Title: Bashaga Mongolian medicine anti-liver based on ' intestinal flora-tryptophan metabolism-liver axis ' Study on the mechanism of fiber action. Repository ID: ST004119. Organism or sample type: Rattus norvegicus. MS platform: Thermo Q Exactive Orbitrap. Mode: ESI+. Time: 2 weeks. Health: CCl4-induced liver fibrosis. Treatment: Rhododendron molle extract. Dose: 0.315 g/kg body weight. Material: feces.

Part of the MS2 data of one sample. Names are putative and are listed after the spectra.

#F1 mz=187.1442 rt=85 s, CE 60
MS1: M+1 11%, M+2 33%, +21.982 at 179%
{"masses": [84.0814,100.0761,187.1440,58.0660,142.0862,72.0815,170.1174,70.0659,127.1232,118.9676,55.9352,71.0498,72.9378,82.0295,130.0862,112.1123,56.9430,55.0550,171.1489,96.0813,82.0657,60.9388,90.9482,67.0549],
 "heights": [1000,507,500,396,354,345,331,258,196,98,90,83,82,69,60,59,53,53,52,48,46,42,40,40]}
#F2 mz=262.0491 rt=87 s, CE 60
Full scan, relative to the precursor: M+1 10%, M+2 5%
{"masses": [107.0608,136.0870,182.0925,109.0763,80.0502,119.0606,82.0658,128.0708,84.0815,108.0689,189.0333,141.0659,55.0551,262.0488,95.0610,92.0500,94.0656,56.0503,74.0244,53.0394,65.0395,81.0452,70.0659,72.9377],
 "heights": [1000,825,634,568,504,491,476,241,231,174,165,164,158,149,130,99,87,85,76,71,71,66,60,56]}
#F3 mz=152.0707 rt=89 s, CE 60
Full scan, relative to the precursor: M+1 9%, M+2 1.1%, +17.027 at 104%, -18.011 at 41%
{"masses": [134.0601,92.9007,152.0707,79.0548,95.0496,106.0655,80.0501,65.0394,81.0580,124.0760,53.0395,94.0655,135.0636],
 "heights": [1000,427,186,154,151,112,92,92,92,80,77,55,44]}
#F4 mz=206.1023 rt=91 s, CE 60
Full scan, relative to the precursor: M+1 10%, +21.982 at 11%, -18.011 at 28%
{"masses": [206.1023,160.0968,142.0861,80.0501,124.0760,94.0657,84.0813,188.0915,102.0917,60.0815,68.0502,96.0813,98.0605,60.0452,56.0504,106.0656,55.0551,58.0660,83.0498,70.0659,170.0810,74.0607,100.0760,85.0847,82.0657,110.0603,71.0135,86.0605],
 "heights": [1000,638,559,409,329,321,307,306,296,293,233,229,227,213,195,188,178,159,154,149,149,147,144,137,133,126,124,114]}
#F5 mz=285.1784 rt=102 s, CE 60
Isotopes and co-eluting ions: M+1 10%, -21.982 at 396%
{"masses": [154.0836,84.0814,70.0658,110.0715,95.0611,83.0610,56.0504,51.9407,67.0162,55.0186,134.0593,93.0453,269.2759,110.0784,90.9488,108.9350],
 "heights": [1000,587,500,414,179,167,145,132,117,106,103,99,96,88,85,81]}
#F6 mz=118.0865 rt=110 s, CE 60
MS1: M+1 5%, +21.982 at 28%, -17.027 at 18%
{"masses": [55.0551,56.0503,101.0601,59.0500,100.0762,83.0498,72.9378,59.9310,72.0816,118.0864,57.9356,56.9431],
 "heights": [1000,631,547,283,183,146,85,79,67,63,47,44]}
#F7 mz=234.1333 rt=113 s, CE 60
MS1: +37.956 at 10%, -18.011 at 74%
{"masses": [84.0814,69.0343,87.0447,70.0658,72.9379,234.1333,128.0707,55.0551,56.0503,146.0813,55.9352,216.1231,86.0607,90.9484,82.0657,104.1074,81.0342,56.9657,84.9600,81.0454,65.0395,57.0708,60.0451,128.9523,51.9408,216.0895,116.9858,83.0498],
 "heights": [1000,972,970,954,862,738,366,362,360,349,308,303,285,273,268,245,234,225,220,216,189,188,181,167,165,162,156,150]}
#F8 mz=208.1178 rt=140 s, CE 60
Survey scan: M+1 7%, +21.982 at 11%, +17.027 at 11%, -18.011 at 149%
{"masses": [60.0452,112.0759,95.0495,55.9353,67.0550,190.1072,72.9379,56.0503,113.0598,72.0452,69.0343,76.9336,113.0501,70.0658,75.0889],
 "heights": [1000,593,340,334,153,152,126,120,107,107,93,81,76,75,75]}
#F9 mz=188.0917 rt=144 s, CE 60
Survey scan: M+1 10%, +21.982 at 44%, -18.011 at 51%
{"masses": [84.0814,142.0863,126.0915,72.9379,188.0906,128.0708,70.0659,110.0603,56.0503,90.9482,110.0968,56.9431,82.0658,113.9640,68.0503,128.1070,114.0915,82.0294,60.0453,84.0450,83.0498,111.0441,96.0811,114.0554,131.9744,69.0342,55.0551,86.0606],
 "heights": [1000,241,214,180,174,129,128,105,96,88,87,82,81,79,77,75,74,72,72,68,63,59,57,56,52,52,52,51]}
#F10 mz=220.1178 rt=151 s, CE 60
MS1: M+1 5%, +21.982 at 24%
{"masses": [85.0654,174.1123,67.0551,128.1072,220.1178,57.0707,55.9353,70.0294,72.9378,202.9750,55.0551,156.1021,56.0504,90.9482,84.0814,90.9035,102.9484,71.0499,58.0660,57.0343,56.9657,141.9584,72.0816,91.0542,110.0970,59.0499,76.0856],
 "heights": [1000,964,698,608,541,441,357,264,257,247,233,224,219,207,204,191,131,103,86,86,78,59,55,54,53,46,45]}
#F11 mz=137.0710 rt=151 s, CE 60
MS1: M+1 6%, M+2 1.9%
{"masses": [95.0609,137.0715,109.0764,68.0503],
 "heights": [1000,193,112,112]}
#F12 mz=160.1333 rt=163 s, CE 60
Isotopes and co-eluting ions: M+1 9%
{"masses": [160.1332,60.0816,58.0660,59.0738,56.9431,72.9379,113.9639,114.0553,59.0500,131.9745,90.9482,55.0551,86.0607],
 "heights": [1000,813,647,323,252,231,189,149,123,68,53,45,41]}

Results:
F1 (187.1442): The ion is C9H19N2O2+.
Peak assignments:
  187.1440 C9H19N2O2+ (precursor)
  170.1174 C9H16NO2+ (loss of NH3)
  142.0862 C7H12NO2+ (loss of C2H7N)
  130.0862 C6H12NO2+ (loss of C3H7N)
  127.1232 C7H15N2+ (loss of C2H4O2)
  112.1123 C7H14N+ (loss of C2H5NO2)
  100.0761 C5H10NO+ (loss of C4H9NO)
  96.0813 C6H10N+ (loss of C3H9NO2)
  84.0814 C5H10N+
  82.0657 C5H8N+
  82.0295 C4H4NO+
  72.0815 C4H10N+
  71.0498 C4H7O+
  70.0659 C4H8N+
  67.0549 C5H7+
  58.0660 C3H8N+
  55.0550 C4H7+
F2 (262.0491): Ion C8H12N3O5S+, likely [M+H]+ of C8H11N3O5S; structure open.
Peak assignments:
  262.0488 C8H12N3O5S+ (precursor)
  189.0333 C6H9N2O3S+ (loss of C2H3NO2)
  182.0925 C8H12N3O2+ (loss of SO3)
  141.0659 C6H9N2O2+
  136.0870 C7H10N3+
  128.0708 C6H10NO2+
  119.0606 C7H7N2+
  109.0763 C6H9N2+
  108.0689 C6H8N2+•
  107.0608 C6H7N2+
  95.0610 C5H7N2+
  94.0656 C6H8N+
  92.0500 C6H6N+
  84.0815 C5H10N+
  82.0658 C5H8N+
  81.0452 C4H5N2+
  80.0502 C5H6N+
  74.0244 C2H4NO2+
  70.0659 C4H8N+
  65.0395 C5H5+
  56.0503 C3H6N+
  55.0551 C4H7+
  53.0394 C4H5+
F3 (152.0707): The ion is C8H10NO2+. (p = 1.00).
Peak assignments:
  152.0707 C8H10NO2+ (precursor)
  134.0601 C8H8NO+ (loss of H2O)
  124.0760 C7H10NO+ (loss of CO)
  106.0655 C7H8N+ (loss of CH2O2)
  95.0496 C6H7O+ (loss of C2H3NO)
  94.0655 C6H8N+ (loss of C2H2O2)
  80.0501 C5H6N+ (loss of C3H4O2)
  79.0548 C6H7+ (loss of C2H3NO2)
  65.0394 C5H5+ (loss of C3H5NO2)
  53.0395 C4H5+ (loss of C4H5NO2)
F4 (206.1023): Ion C8H16NO5+, likely [M+H]+ of C8H15NO5; structure open.
Peak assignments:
  206.1023 C8H16NO5+ (precursor)
  188.0915 C8H14NO4+ (loss of H2O)
  170.0810 C8H12NO3+ (loss of 2 H2O)
  160.0968 C7H14NO3+ (loss of CH2O2)
  142.0861 C7H12NO2+ (loss of CH2O2 + H2O)
  124.0760 C7H10NO+ (loss of CH6O4)
  110.0603 C6H8NO+ (loss of C2H8O4)
  106.0656 C7H8N+
  102.0917 C5H12NO+
  100.0760 C5H10NO+
  98.0605 C5H8NO+
  96.0813 C6H10N+
  94.0657 C6H8N+
  86.0605 C4H8NO+
  84.0813 C5H10N+
  83.0498 C5H7O+
  82.0657 C5H8N+
  80.0501 C5H6N+
  74.0607 C3H8NO+
  71.0135 C3H3O2+
  70.0659 C4H8N+
  68.0502 C4H6N+
  60.0815 C3H10N+
  60.0452 C2H6NO+
  58.0660 C3H8N+
  56.0504 C3H6N+
  55.0551 C4H7+
Chance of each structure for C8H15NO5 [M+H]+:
  Casuarine, OCC1C(O)C(O)C2C(O)C(O)CN12, p=0.10
  something else, p=0.90
F5 (285.1784): The ion is C12H26N2NaO4+. This ion alone may not settle the call. (p = 0.98).
Peak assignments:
  154.0836 C6H13NNaO2+
  95.0611 C5H7N2+
  93.0453 C5H5N2+
  84.0814 C5H10N+
  83.0610 C4H7N2+
  70.0658 C4H8N+
  67.0162 C2H4NaO+
  56.0504 C3H6N+
  55.0186 C3H3O+
F6 (118.0865): The ion is C5H12NO2+.
Peak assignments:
  118.0864 C5H12NO2+ (precursor)
  101.0601 C5H9O2+ (loss of NH3)
  100.0762 C5H10NO+ (loss of H2O)
  83.0498 C5H7O+ (loss of H2O + NH3)
  72.0816 C4H10N+ (loss of CH2O2)
  59.0500 C3H7O+ (loss of C2H5NO)
  56.0503 C3H6N+ (loss of C2H6O2)
  55.0551 C4H7+ (loss of CH5NO2)
F7 (234.1333): The ion is C10H20NO5+. (p = 0.98).
Peak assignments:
  234.1333 C10H20NO5+ (precursor)
  216.1231 C10H18NO4+ (loss of H2O)
  146.0813 C6H12NO3+ (loss of C4H8O2)
  128.0707 C6H10NO2+
  104.1074 C5H14NO+
  87.0447 C4H7O2+
  86.0607 C4H8NO+
  84.0814 C5H10N+
  83.0498 C5H7O+
  82.0657 C5H8N+
  81.0342 C5H5O+
  70.0658 C4H8N+
  69.0343 C4H5O+
  65.0395 C5H5+
  60.0451 C2H6NO+
  57.0708 C4H9+
  56.0503 C3H6N+
  55.0551 C4H7+
F8 (208.1178): Ion C8H18NO5+, likely [M+H]+ of C8H17NO5; structure open. (p = 0.96).
Peak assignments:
  190.1072 C8H16NO4+ (loss of H2O)
  113.0598 C6H9O2+ (loss of C2H9NO3)
  112.0759 C6H10NO+ (loss of C2H8O4)
  95.0495 C6H7O+
  72.0452 C3H6NO+
  70.0658 C4H8N+
  69.0343 C4H5O+
  67.0550 C5H7+
  60.0452 C2H6NO+
  56.0503 C3H6N+
Chance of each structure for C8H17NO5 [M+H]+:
  N-[(2S,3R,4S,5R)-1,3,4,5-tetrahydroxyhexan-2-yl]acetamide, CC(=O)NC(CO)C(O)C(O)C(C)O, p=0.10
  N-[(2S,3R,4S,5R)-3,4,5,6-tetrahydroxyhexan-2-yl]acetamide, CC(=O)NC(C)C(O)C(O)C(O)CO, p=0.04
  something else, p=0.86
F9 (188.0917): The ion is C8H14NO4+.
Peak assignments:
  188.0906 C8H14NO4+ (precursor)
  142.0863 C7H12NO2+ (loss of CH2O2)
  128.0708 C6H10NO2+ (loss of C2H4O2)
  126.0915 C7H12NO+ (loss of CH2O3)
  114.0915 C6H12NO+ (loss of C2H2O3)
  114.0554 C5H8NO2+ (loss of C3H6O2)
  111.0441 C6H7O2+ (loss of C2H7NO2)
  110.0968 C7H12N+ (loss of CH2O4)
  110.0603 C6H8NO+ (loss of C2H6O3)
  96.0811 C6H10N+ (loss of C2H4O4)
  86.0606 C4H8NO+
  84.0814 C5H10N+
  84.0450 C4H6NO+
  83.0498 C5H7O+
  82.0658 C5H8N+
  82.0294 C4H4NO+
  70.0659 C4H8N+
  69.0342 C4H5O+
  68.0503 C4H6N+
  60.0453 C2H6NO+
  56.0503 C3H6N+
  55.0551 C4H7+
F10 (220.1178): Ion C9H18NO5+, likely [M+H]+ of C9H17NO5; structure open.
Peak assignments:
  220.1178 C9H18NO5+ (precursor)
  174.1123 C8H16NO3+ (loss of CH2O2)
  156.1021 C8H14NO2+ (loss of CH2O2 + H2O)
  128.1072 C7H14NO+ (loss of C2H4O4)
  110.0970 C7H12N+
  91.0542 C7H7+
  85.0654 C5H9O+
  84.0814 C5H10N+
  72.0816 C4H10N+
  71.0499 C4H7O+
  70.0294 C3H4NO+
  67.0551 C5H7+
  59.0499 C3H7O+
  58.0660 C3H8N+
  57.0707 C4H9+
  57.0343 C3H5O+
  56.0504 C3H6N+
  55.0551 C4H7+
F11 (137.0710): The ion is C7H9N2O+.
Peak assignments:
  137.0715 C7H9N2O+ (precursor)
  109.0764 C6H9N2+ (loss of CO)
  95.0609 C5H7N2+ (loss of C2H2O)
  68.0503 C4H6N+ (loss of C3H3NO)
F12 (160.1333): The ion is C8H18NO2+.
Peak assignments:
  160.1332 C8H18NO2+ (precursor)
  86.0607 C4H8NO+ (loss of C4H10O)
  60.0816 C3H10N+
  59.0500 C3H7O+
  58.0660 C3H8N+
  55.0551 C4H7+
